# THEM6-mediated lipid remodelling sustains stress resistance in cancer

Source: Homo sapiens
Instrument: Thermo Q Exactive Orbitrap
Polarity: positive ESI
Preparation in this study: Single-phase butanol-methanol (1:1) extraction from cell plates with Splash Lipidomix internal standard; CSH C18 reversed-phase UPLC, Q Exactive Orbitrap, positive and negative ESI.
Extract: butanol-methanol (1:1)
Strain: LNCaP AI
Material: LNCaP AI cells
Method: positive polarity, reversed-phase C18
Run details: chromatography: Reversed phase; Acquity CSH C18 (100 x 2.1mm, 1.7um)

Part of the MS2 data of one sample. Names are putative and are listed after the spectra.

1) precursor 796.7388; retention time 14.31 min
strong (over 30%): 523.472 [C33H63O4+]
medium (5 to 30%): 59.049 [C3H7O+] / 91.861 / 182.156 / 203.249 / 404.848 / 447.860 / 495.436 / 521.248 / 537.482 / 551.501 / 575.429
2) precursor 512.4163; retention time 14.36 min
strong (over 30%): 89.060 [C4H9O2+] / 133.086 [C6H13O3+] / 327.202 [C14H31O8+]
medium (5 to 30%): 177.112 [C8H17O4+] / 221.140 [C10H21O5+] / 239.148 / 256.264 [C16H34NO+] / 283.264 / 363.270
weak (up to 5%): 54.021 / 99.045 [C5H7O2+] / 109.940 / 113.873
3) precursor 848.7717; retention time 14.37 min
strong (over 30%): 313.274 [C19H37O3+] / 549.489 [C35H65O4+] / 551.502 [C35H67O4+] / 575.504 [C37H67O4+] / 577.521 [C37H69O4+]
medium (5 to 30%): 67.055 [C5H7+] / 97.101 [C7H13+] / 99.946 / 108.139 / 109.101 [C8H13+] / 237.221 [C16H29O+] / 542.337 / 603.534 [C39H71O4+]
4) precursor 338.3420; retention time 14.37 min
strong (over 30%): 303.306 [C22H39+ (H2O + NH3 lost)] / 321.316 [C22H41O+ (NH3 lost)] / 338.342 [precursor]
medium (5 to 30%): 57.070 [C4H9+] / 69.070 [C5H9+] / 71.086 [C5H11+] / 81.070 [C6H9+] / 83.086 [C6H11+] / 85.101 [C6H13+] / 95.086 [C7H11+] / 97.101 [C7H13+] / 109.101 [C8H13+] / 111.117 [C8H15+] / 121.101 [C9H13+] / 135.117 [C10H15+] / 149.133 [C11H17+] / 163.148 [C12H19+] / 191.179
weak (up to 5%): 123.117 [C9H15+] / 128.107 [C7H14NO+] / 170.154 [C10H20NO+] / 254.249 [C16H32NO+ (C6H12 lost)]
5) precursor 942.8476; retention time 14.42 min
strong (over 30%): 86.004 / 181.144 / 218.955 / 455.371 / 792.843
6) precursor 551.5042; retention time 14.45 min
strong (over 30%): 551.503 [precursor]
medium (5 to 30%): 55.901 / 57.070 [C4H9+] / 71.086 [C5H11+] / 79.958 / 95.086 [C7H11+] / 262.275 / 548.024
7) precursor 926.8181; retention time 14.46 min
strong (over 30%): 603.535 [C39H71O4+] / 627.536 [C41H71O4+]
medium (5 to 30%): 81.070 [C6H9+] / 95.086 [C7H11+] / 97.101 [C7H13+] / 109.101 [C8H13+] / 121.101 [C9H13+] / 135.117 [C10H15+] / 205.196 [C15H25+] / 265.253 [C18H33O+] / 271.243 [C20H31+] / 289.252 [C20H33O+] / 313.275 [C19H37O3+] / 339.288 / 601.518 [C39H69O4+] / 603.444
weak (up to 5%): 69.070 [C5H9+] / 93.070 [C7H9+] / 107.086 [C8H11+] / 123.117 [C9H15+] / 133.101 [C10H13+] / 173.134
8) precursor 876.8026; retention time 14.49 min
strong (over 30%): 577.520 [C37H69O4+] / 603.536 [C39H71O4+]
medium (5 to 30%): 81.070 [C6H9+] / 83.086 [C6H11+] / 95.086 [C7H11+] / 97.101 [C7H13+] / 109.101 [C8H13+] / 265.253 [C18H33O+] / 578.525
weak (up to 5%): 69.070 / 85.101 / 121.101 / 123.117 / 135.117 / 239.237 / 247.242 / 549.487 [C35H65O4+] / 575.500 / 579.536 / 604.539 / 605.549 / 631.564
9) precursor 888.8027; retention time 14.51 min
strong (over 30%): 589.519 [C38H69O4+] / 615.538 [C40H71O4+]
medium (5 to 30%): 196.939 / 205.907 / 213.070 / 233.228 / 512.072 / 563.507 / 575.501 / 591.531 / 617.549 [C40H73O4+] / 861.122
10) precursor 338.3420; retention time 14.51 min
strong (over 30%): 303.305 [C22H39+ (H2O + NH3 lost)] / 321.316 [C22H41O+ (NH3 lost)] / 338.342 [precursor]
medium (5 to 30%): 57.070 [C4H9+] / 69.070 [C5H9+] / 71.086 [C5H11+] / 81.070 [C6H9+] / 83.086 [C6H11+] / 95.086 [C7H11+] / 97.101 [C7H13+] / 109.101 [C8H13+] / 111.117 [C8H15+] / 114.092 [C6H12NO+] / 121.101 [C9H13+] / 123.117 [C9H15+] / 125.133 [C9H17+] / 128.107 [C7H14NO+] / 135.117 [C10H15+] / 149.133 [C11H17+] / 163.148 [C12H19+]
weak (up to 5%): 85.101 [C6H13+] / 142.123 [C8H16NO+]
11) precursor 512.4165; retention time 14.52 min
strong (over 30%): 89.060 [C4H9O2+] / 133.086 [C6H13O3+] / 177.112 [C8H17O4+] / 327.201 [C14H31O8+]
medium (5 to 30%): 69.889 / 79.874 / 256.265 / 283.175 [C12H27O7+] / 283.266
12) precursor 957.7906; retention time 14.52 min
strong (over 30%): 957.784 [precursor]
medium (5 to 30%): 129.979 / 577.517 / 623.764 / 643.471 [C41H64NaO4+] / 778.573
13) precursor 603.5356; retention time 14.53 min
strong (over 30%): 603.537 [precursor]
medium (5 to 30%): 69.070 [C5H9+] / 81.070 [C6H9+] / 83.086 [C6H11+] / 95.086 [C7H11+] / 97.101 [C7H13+] / 109.101 [C8H13+] / 111.117 [C8H15+] / 121.101 [C9H13+] / 135.117 [C10H15+] / 265.253 [C18H33O+]
weak (up to 5%): 55.055 [C4H7+] / 70.911 / 70.997 / 89.040 / 93.071 [C7H9+] / 109.003 / 123.117 [C9H15+] / 247.241 [C18H31+] / 456.199 / 544.026 / 547.878
14) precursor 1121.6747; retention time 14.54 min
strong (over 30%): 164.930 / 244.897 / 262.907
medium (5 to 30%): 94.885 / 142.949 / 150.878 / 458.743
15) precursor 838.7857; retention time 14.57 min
strong (over 30%): 551.502 [C35H67O4+] / 565.515 / 579.534 [C37H71O4+]
medium (5 to 30%): 218.779 / 255.249 / 299.317 / 562.150
16) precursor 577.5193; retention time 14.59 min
strong (over 30%): 577.520 [precursor]
medium (5 to 30%): 57.070 [C4H9+] / 69.070 [C5H9+] / 71.086 [C5H11+] / 81.070 [C6H9+] / 83.086 [C6H11+] / 85.101 [C6H13+] / 95.086 [C7H11+] / 97.101 [C7H13+] / 109.101 [C8H13+] / 121.101 [C9H13+] / 123.117 [C9H15+] / 135.117 [C10H15+] / 239.237 [C16H31O+] / 265.253 [C18H33O+]
weak (up to 5%): 55.055 [C4H7+] / 67.054 [C5H7+] / 165.165 [C12H21+] / 183.178 / 344.240 / 364.672 / 542.847
17) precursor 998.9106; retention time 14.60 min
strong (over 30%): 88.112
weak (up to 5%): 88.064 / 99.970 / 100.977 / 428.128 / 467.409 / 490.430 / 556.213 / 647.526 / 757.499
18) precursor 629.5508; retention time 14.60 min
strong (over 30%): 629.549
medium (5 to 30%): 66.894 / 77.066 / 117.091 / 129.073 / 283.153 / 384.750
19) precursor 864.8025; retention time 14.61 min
strong (over 30%): 565.518 [C36H69O4+] / 577.518 [C37H69O4+] / 591.536 [C38H71O4+]
medium (5 to 30%): 95.086 [C7H11+] / 257.162 / 291.178 / 571.690 / 765.746 [C53H97O2+ (CH9NO4 lost)]
20) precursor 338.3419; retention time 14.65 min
strong (over 30%): 321.316 [C22H41O+ (NH3 lost)] / 338.342 [precursor]
medium (5 to 30%): 57.070 [C4H9+] / 69.070 [C5H9+] / 81.070 [C6H9+] / 83.086 [C6H11+] / 95.086 [C7H11+] / 97.101 [C7H13+] / 109.101 [C8H13+] / 111.117 [C8H15+] / 114.092 [C6H12NO+] / 121.102 [C9H13+] / 135.117 [C10H15+] / 149.133 [C11H17+] / 303.306 [C22H39+ (H2O + NH3 lost)]
weak (up to 5%): 85.101 [C6H13+] / 86.060 [C4H8NO+] / 100.076 [C5H10NO+] / 123.117 [C9H15+] / 125.097 [C8H13O+] / 125.132 [C9H17+] / 163.148 [C12H19+]
21) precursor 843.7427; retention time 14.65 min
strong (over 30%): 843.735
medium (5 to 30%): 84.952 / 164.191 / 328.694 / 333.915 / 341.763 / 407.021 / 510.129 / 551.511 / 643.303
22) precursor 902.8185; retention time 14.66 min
strong (over 30%): 603.535 [C39H71O4+]
medium (5 to 30%): 81.070 [C6H9+] / 83.086 [C6H11+] / 95.086 [C7H11+] / 97.101 [C7H13+] / 109.102 [C8H13+] / 135.117 [C10H15+] / 265.253 [C18H33O+] / 313.274 [C19H37O3+] / 339.289 [C21H39O3+] / 551.504 [C35H67O4+] / 575.503 [C37H67O4+] / 577.520 [C37H69O4+] / 601.520 [C39H69O4+] / 605.550 [C39H73O4+] / 629.552 [C41H73O4+] / 631.566 [C41H75O4+]
weak (up to 5%): 69.070 / 121.101 [C9H13+] / 123.117 [C9H15+] / 239.237 / 247.242
23) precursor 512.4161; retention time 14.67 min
strong (over 30%): 89.060 [C4H9O2+] / 133.086 [C6H13O3+] / 177.113 [C8H17O4+] / 327.201 [C14H31O8+]
medium (5 to 30%): 90.974 / 256.264 [C16H34NO+] / 290.218
weak (up to 5%): 59.061
24) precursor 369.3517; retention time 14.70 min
strong (over 30%): 369.352 [precursor]
medium (5 to 30%): 81.070 [C6H9+] / 83.086 [C6H11+] / 95.086 [C7H11+] / 97.101 [C7H13+] / 109.101 [C8H13+] / 111.117 [C8H15+] / 123.117 [C9H15+] / 135.117 [C10H15+] / 147.117 [C11H15+] / 149.133 [C11H17+] / 161.133 [C12H17+] / 175.148 [C13H19+] / 189.164 [C14H21+] / 203.179 [C15H23+] / 215.179 [C16H23+] / 233.226 [C17H29+] / 243.211 [C18H27+] / 257.226 [C19H29+] / 259.242 [C19H31+]
weak (up to 5%): 163.148 [C12H19+] / 287.274 [C21H35+ (C6H10 lost)]
25) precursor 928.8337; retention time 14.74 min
strong (over 30%): 577.520 [C37H69O4+] / 605.551 [C39H73O4+] / 629.553 [C41H73O4+] / 655.565 [C43H75O4+]
medium (5 to 30%): 81.070 [C6H9+] / 95.086 [C7H11+] / 107.086 [C8H11+] / 109.101 [C8H13+] / 121.101 [C9H13+] / 135.117 [C10H15+] / 205.195 [C15H25+] / 265.253 [C18H33O+] / 271.242 [C20H31+] / 289.251 / 313.274 [C19H37O3+] / 317.284 [C22H37O+] / 339.289 [C21H39O3+] / 341.306 [C21H41O3+] / 601.530 / 603.533 [C39H71O4+] / 627.535 [C41H71O4+] / 631.569 [C41H75O4+]

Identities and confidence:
1 (796.7388): [M+NH4]+ of TG 46:0, C49H94O6 (rule-based lipid annotation).
2 (512.4163): The ion is C26H58NO8+.
3 (848.7717): [M+NH4]+ of TG 50:2, C53H98O6 (rule-based lipid annotation).
4 (338.3420): FA 22:1 amide, C22H43NO, [M+H]+ (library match).
5 (942.8476): Unassigned.
6 (551.5042): The ion is C35H67O4+.
7 (926.8181): Level 3: TG 56:5 | C59H104O6 | [M+NH4]+.
8 (876.8026): Lipid: TG 52:2 (C55H102O6, [M+NH4]+).
9 (888.8027): Lipid: TG 53:3 (C56H102O6, [M+NH4]+).
10 (338.3420): C22H44NO+; most likely C22H43NO as [M+H]+. No structure assigned.
11 (512.4165): C26H58NO8+; most likely C26H54O8 as [M+NH4]+. No structure assigned.
Chance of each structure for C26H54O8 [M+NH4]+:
- Dodecylheptaglycol, CCCCCCCCCCCCOCCOCCOCCOCCOCCOCCOCCO: 0.30
- CCCCCCCCCCC(C)OCCOCCOCCOCCOCCOCCOCCO (in silico): 0.05
- none of these: 0.65
12 (957.7906): Ion formula probably C61H106NaO6+.
13 (603.5356): The ion is C39H71O4+. Possibly an in-source product of 7.
14 (1121.6747): No annotation.
15 (838.7857): [M+NH4]+ of TG 49:0, C52H100O6 (rule-based lipid annotation). Sum composition; the individual chains are not resolved.
16 (577.5193): The ion is C37H69O4+.
17 (998.9106): Not annotated.
18 (629.5508): Unknown.
19 (864.8025): Level 3: TG 51:1 | C54H102O6 | [M+NH4]+.
20 (338.3419): C22H44NO+; most likely C22H43NO as [M+H]+. No structure assigned.
21 (843.7427): Not annotated.
22 (902.8185): triacylglycerol; TG 54:3; C57H104O6; [M+NH4]+.
23 (512.4161): The ion is C26H58NO8+. Likely class: Organooxygen compounds.
24 (369.3517): The ion is C27H45+. Likely class: Steroids and steroid derivatives.
25 (928.8337): triacylglycerol; TG 56:4; C59H106O6; [M+NH4]+. Sum composition; the individual chains are not resolved.
